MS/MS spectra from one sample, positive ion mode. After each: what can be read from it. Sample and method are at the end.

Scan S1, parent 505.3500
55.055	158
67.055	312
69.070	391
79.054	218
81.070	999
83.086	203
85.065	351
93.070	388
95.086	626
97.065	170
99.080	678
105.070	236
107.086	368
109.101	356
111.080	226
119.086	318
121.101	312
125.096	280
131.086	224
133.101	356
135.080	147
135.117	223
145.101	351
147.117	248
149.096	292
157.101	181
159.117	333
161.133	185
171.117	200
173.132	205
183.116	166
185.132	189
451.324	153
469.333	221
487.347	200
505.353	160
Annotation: Composition C30H49O6+; not identified further. (p = 1.00). RT 4.5 min.
Peaks:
- 55.055 C4H7+
- 67.055 C5H7+
- 69.070 C5H9+
- 79.054 C6H7+
- 81.070 C6H9+
- 83.086 C6H11+
- 85.065 C5H9O+
- 93.070 C7H9+
- 95.086 C7H11+
- 97.065 C6H9O+
- 99.080 C6H11O+
- 105.070 C8H9+
- 107.086 C8H11+
- 109.101 C8H13+
- 111.080 C7H11O+
- 119.086 C9H11+
- 125.096 C8H13O+
- 131.086 C10H11+
- 133.101 C10H13+
- 135.080 C9H11O+
- 135.117 C10H15+
- 145.101 C11H13+
- 147.117 C11H15+
- 149.096 C10H13O+
- 157.101 C12H13+
- 159.117 C12H15+
- 161.133 C12H17+
- 171.117 C13H15+
- 173.132 C13H17+
- 183.116 C14H15+
- 185.132 C14H17+
- 451.324 C30H43O3+
- 469.333 C30H45O4+
- 505.353 C30H49O6+ (precursor)

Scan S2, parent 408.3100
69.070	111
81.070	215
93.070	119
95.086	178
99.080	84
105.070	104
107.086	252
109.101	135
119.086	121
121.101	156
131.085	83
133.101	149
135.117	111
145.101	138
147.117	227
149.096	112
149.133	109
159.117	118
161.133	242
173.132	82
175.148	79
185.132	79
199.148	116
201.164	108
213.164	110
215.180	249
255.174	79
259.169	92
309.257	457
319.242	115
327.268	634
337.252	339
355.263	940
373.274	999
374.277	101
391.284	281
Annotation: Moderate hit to 12-Ketolithocholic acid, CC(CCC(=O)O)C1CCC2C3CCC4CC(O)CCC4(C)C3CC(=O)C12C; C24H38O4 as [M+NH4]+. The formula is firmer than the structure. Compound class: Lipids and lipid-like molecules > Steroids and steroid derivatives. RT 4.5 min.
Peaks:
- 69.070 C5H9+
- 81.070 C6H9+
- 93.070 C7H9+
- 95.086 C7H11+
- 105.070 C8H9+
- 107.086 C8H11+
- 109.101 C8H13+
- 119.086 C9H11+
- 131.085 C10H11+
- 133.101 C10H13+
- 135.117 C10H15+
- 145.101 C11H13+
- 147.117 C11H15+
- 149.133 C11H17+
- 159.117 C12H15+
- 161.133 C12H17+
- 173.132 C13H17+
- 175.148 C13H19+
- 185.132 C14H17+
- 199.148 C15H19+
- 201.164 C15H21+
- 213.164 C16H21+
- 215.180 C16H23+
- 309.257 C23H33+
- 337.252 C24H33O+
- 355.263 C24H35O2+
- 373.274 C24H37O3+
- 391.284 C24H39O4+

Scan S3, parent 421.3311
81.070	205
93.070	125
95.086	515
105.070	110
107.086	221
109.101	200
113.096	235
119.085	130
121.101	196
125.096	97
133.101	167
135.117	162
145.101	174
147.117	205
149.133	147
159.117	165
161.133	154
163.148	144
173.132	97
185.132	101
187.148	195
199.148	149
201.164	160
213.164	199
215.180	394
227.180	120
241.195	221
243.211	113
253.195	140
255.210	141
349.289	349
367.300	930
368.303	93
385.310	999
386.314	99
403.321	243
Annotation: Composition C26H45O4+; not identified further. Class: Steroids and steroid derivatives. (p = 1.00). RT 4.5 min.
Peaks:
- 81.070 C6H9+
- 93.070 C7H9+
- 95.086 C7H11+
- 105.070 C8H9+
- 107.086 C8H11+
- 109.101 C8H13+
- 113.096 C7H13O+
- 119.085 C9H11+
- 125.096 C8H13O+
- 133.101 C10H13+
- 135.117 C10H15+
- 145.101 C11H13+
- 147.117 C11H15+
- 149.133 C11H17+
- 159.117 C12H15+
- 161.133 C12H17+
- 163.148 C12H19+
- 173.132 C13H17+
- 185.132 C14H17+
- 187.148 C14H19+
- 199.148 C15H19+
- 201.164 C15H21+
- 213.164 C16H21+
- 215.180 C16H23+
- 227.180 C17H23+
- 243.211 C18H27+
- 349.289 C26H37+
- 367.300 C26H39O+
- 385.310 C26H41O2+
- 403.321 C26H43O3+

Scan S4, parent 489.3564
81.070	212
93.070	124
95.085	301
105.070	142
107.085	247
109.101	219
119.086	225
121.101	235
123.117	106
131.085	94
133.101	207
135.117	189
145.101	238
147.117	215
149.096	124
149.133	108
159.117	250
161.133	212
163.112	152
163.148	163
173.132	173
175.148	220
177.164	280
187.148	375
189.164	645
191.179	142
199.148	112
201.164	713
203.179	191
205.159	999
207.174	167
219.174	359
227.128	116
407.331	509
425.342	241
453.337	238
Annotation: [M+H]+ of C30H48O5: euscaphic acid, CC1CCC2(C(=O)O)CCC3(C)C(=CCC4C5(C)CC(O)C(O)C(C)(C)C5CCC43C)C2C1(C)O, or an isomer much like it. Class: Prenol lipids. (p = 0.91). RT 4.5 min.
Chance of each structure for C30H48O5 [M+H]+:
- euscaphic acid, CC1CCC2(C(=O)O)CCC3(C)C(=CCC4C5(C)CC(O)C(O)C(C)(C)C5CCC43C)C2C1(C)O 0.48
- arjunic acid, CC1(C)CCC2(C(=O)O)CCC3(C)C(=CCC4C5(C)CC(O)C(O)C(C)(C)C5CCC43C)C2C1O 0.07
- CC(C(=O)O)C1(O)CCC2C3=CCC4C5(C)CC(O)C(O)C(C)(C)C5CCC4(C)C3(C)CCC21C 0.04
- CC1(C)CCC2(C(=O)O)CCC3(C)C(=CCC4C5(C)CC(O)C(O)C(C)(C)C5CCC43C)C2(O)C1 0.04
- other 0.37
Peaks:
- 81.070 C6H9+
- 93.070 C7H9+
- 95.085 C7H11+
- 105.070 C8H9+
- 107.085 C8H11+
- 109.101 C8H13+
- 119.086 C9H11+
- 123.117 C9H15+
- 131.085 C10H11+
- 133.101 C10H13+
- 135.117 C10H15+
- 145.101 C11H13+
- 147.117 C11H15+
- 149.096 C10H13O+
- 149.133 C11H17+
- 159.117 C12H15+
- 161.133 C12H17+
- 163.112 C11H15O+
- 163.148 C12H19+
- 173.132 C13H17+
- 175.148 C13H19+
- 177.164 C13H21+
- 187.148 C14H19+
- 189.164 C14H21+
- 191.179 C14H23+
- 199.148 C15H19+
- 201.164 C15H21+
- 203.179 C15H23+
- 205.159 C14H21O+
- 207.174 C14H23O+
- 219.174 C15H23O+
- 227.128 C12H19O4+
- 407.331 C29H43O+
- 425.342 C29H45O2+
- 453.337 C30H45O3+

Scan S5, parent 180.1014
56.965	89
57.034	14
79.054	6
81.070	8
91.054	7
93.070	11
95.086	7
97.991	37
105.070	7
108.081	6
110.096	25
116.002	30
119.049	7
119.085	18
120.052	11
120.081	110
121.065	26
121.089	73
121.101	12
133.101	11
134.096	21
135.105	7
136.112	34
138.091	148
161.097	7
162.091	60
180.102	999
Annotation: Composition C10H14NO2+; not identified further. (p = 0.99). RT 4.5 min.
Peaks:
- 57.034 C3H5O+
- 79.054 C6H7+
- 81.070 C6H9+
- 91.054 C7H7+
- 93.070 C7H9+
- 95.086 C7H11+
- 105.070 C8H9+
- 108.081 C7H10N+
- 110.096 C7H12N+
- 119.049 C8H7O+
- 119.085 C9H11+
- 120.081 C8H10N+
- 121.065 C8H9O+
- 134.096 C9H12N+
- 136.112 C9H14N+
- 138.091 C8H12NO+
- 162.091 C10H12NO+
- 180.102 C10H14NO2+ (precursor)

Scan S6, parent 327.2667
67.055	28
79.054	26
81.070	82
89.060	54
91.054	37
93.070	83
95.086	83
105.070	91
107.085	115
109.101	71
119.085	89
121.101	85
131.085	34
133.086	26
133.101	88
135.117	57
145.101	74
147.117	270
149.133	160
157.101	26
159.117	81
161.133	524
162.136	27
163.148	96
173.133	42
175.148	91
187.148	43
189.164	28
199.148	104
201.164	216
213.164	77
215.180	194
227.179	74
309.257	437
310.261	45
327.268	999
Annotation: Composition C23H35O+; not identified further. Class: Steroids and steroid derivatives. (p = 1.00) Co-elutes with S2, which gives this ion as a fragment: possibly formed in the source. RT 4.5 min.
Peaks:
- 67.055 C5H7+
- 79.054 C6H7+
- 81.070 C6H9+
- 91.054 C7H7+
- 93.070 C7H9+
- 95.086 C7H11+
- 105.070 C8H9+
- 107.085 C8H11+
- 109.101 C8H13+
- 119.085 C9H11+
- 131.085 C10H11+
- 133.101 C10H13+
- 135.117 C10H15+
- 145.101 C11H13+
- 147.117 C11H15+
- 149.133 C11H17+
- 157.101 C12H13+
- 159.117 C12H15+
- 161.133 C12H17+
- 163.148 C12H19+
- 173.133 C13H17+
- 175.148 C13H19+
- 187.148 C14H19+
- 189.164 C14H21+
- 199.148 C15H19+
- 201.164 C15H21+
- 213.164 C16H21+
- 215.180 C16H23+
- 227.179 C17H23+
- 309.257 C23H33+
- 327.268 C23H35O+ (precursor)

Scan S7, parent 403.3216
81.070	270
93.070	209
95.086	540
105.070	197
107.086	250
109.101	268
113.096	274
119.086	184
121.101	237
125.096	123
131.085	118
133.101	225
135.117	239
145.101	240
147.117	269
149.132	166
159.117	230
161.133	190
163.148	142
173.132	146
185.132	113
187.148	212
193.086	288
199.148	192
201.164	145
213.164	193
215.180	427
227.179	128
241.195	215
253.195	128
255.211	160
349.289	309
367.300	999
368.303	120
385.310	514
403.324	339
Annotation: Composition C26H43O3+; not identified further. Class: Steroids and steroid derivatives. (p = 1.00) Co-elutes with S3, which gives this ion as a fragment: possibly formed in the source. RT 4.5 min.
Peaks:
- 81.070 C6H9+
- 93.070 C7H9+
- 95.086 C7H11+
- 105.070 C8H9+
- 107.086 C8H11+
- 109.101 C8H13+
- 113.096 C7H13O+
- 119.086 C9H11+
- 125.096 C8H13O+
- 131.085 C10H11+
- 133.101 C10H13+
- 135.117 C10H15+
- 145.101 C11H13+
- 147.117 C11H15+
- 149.132 C11H17+
- 159.117 C12H15+
- 161.133 C12H17+
- 163.148 C12H19+
- 173.132 C13H17+
- 185.132 C14H17+
- 187.148 C14H19+
- 193.086 C11H13O3+
- 199.148 C15H19+
- 201.164 C15H21+
- 213.164 C16H21+
- 215.180 C16H23+
- 227.179 C17H23+
- 241.195 C18H25+
- 255.211 C19H27+
- 349.289 C26H37+
- 367.300 C26H39O+
- 385.310 C26H41O2+
- 403.324 C26H43O3+ (precursor)

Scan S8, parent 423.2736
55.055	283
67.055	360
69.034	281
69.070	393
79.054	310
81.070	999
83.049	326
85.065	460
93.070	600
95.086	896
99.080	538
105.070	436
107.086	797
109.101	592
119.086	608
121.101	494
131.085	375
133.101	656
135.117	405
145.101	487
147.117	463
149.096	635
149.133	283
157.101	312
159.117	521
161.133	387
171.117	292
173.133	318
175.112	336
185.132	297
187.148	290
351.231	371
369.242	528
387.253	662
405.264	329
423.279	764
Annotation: Unknown. RT 4.5 min.

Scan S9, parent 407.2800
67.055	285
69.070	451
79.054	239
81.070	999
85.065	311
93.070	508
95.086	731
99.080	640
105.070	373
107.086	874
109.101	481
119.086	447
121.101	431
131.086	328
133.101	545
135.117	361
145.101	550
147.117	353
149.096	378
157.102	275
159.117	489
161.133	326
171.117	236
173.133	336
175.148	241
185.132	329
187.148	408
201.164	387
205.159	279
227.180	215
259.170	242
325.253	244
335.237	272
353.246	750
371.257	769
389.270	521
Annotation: Level 3: related to the [M+H-H2O]+ ion of cholic acid, CC(CCC(=O)O)C1CCC2C3C(O)CC4CC(O)CCC4(C)C3CC(O)C12C, with +O (+15.9949 Da). That gives C24H39O5+. Most simply an extra oxygen (hydroxylated or oxidized form), position undetermined. The scaffold is a hypothesis. RT 4.5 min.
Peaks:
- 67.055 C5H7+
- 69.070 C5H9+
- 79.054 C6H7+
- 81.070 C6H9+
- 85.065 C5H9O+
- 93.070 C7H9+
- 95.086 C7H11+
- 99.080 C6H11O+
- 105.070 C8H9+
- 107.086 C8H11+
- 109.101 C8H13+
- 119.086 C9H11+
- 131.086 C10H11+
- 133.101 C10H13+
- 135.117 C10H15+
- 145.101 C11H13+
- 147.117 C11H15+
- 149.096 C10H13O+
- 157.102 C12H13+
- 159.117 C12H15+
- 161.133 C12H17+
- 171.117 C13H15+
- 173.133 C13H17+
- 175.148 C13H19+
- 185.132 C14H17+
- 187.148 C14H19+
- 201.164 C15H21+
- 227.180 C17H23+
- 259.170 C17H23O2+
- 325.253 C23H33O+
- 353.246 C24H33O2+
- 371.257 C24H35O3+
- 389.270 C24H37O4+

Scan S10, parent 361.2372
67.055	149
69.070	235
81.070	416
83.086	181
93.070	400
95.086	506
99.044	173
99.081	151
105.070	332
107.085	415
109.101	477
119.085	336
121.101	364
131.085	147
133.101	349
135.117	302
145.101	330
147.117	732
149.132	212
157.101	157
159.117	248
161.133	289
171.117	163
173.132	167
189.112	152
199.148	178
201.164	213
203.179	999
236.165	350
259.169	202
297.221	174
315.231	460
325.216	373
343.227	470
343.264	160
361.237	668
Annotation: Composition C22H33O4+; not identified further. (p = 0.99). RT 4.5 min.
Peaks:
- 67.055 C5H7+
- 69.070 C5H9+
- 81.070 C6H9+
- 83.086 C6H11+
- 93.070 C7H9+
- 95.086 C7H11+
- 99.044 C5H7O2+
- 99.081 C6H11O+
- 105.070 C8H9+
- 107.085 C8H11+
- 109.101 C8H13+
- 119.085 C9H11+
- 131.085 C10H11+
- 133.101 C10H13+
- 135.117 C10H15+
- 145.101 C11H13+
- 147.117 C11H15+
- 149.132 C11H17+
- 157.101 C12H13+
- 159.117 C12H15+
- 161.133 C12H17+
- 171.117 C13H15+
- 173.132 C13H17+
- 189.112 C9H17O4+
- 199.148 C15H19+
- 201.164 C15H21+
- 203.179 C15H23+
- 259.169 C17H23O2+
- 297.221 C21H29O+
- 315.231 C21H31O2+
- 325.216 C22H29O2+
- 343.227 C22H31O3+
- 361.237 C22H33O4+ (precursor)

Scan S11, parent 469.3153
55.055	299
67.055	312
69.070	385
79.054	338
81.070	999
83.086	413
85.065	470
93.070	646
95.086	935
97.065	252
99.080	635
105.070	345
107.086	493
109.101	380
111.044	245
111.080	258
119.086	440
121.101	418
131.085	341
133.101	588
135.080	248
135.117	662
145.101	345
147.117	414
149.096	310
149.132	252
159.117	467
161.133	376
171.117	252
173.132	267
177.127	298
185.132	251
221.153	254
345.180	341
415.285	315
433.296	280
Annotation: Level 3: related to the [M+H]+ ion of Ecdysterone, CC(C)(O)CCC(O)C(C)(O)C1CCC2(O)C3=CC(=O)C4CC(O)C(O)CC4(C)C3CCC12C, with -C (-12.0000 Da). Ion C26H45O7+, neutral C26H44O7. The scaffold is a hypothesis. RT 4.5 min.
Peaks:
- 55.055 C4H7+
- 67.055 C5H7+
- 69.070 C5H9+
- 79.054 C6H7+
- 81.070 C6H9+
- 83.086 C6H11+
- 85.065 C5H9O+
- 93.070 C7H9+
- 95.086 C7H11+
- 97.065 C6H9O+
- 99.080 C6H11O+
- 105.070 C8H9+
- 107.086 C8H11+
- 109.101 C8H13+
- 111.080 C7H11O+
- 119.086 C9H11+
- 131.085 C10H11+
- 133.101 C10H13+
- 135.080 C9H11O+
- 135.117 C10H15+
- 145.101 C11H13+
- 147.117 C11H15+
- 149.096 C10H13O+
- 159.117 C12H15+
- 161.133 C12H17+
- 171.117 C13H15+
- 173.132 C13H17+
- 185.132 C14H17+

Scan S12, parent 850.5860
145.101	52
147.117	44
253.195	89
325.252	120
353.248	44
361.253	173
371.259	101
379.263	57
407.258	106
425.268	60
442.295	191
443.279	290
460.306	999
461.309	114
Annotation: No confident match or formula. RT 4.5 min.

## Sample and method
Organism: Homo sapiens
MS platform: Q Exactive
Study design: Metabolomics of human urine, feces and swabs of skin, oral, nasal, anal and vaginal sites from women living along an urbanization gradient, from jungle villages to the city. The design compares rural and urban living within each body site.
Method: C18 positive ESI, Q Exactive
Extract: ethanol-water (9:1)
Clinical group: healthy
Material: feces
Study: Amerindians UrbanizationGradient
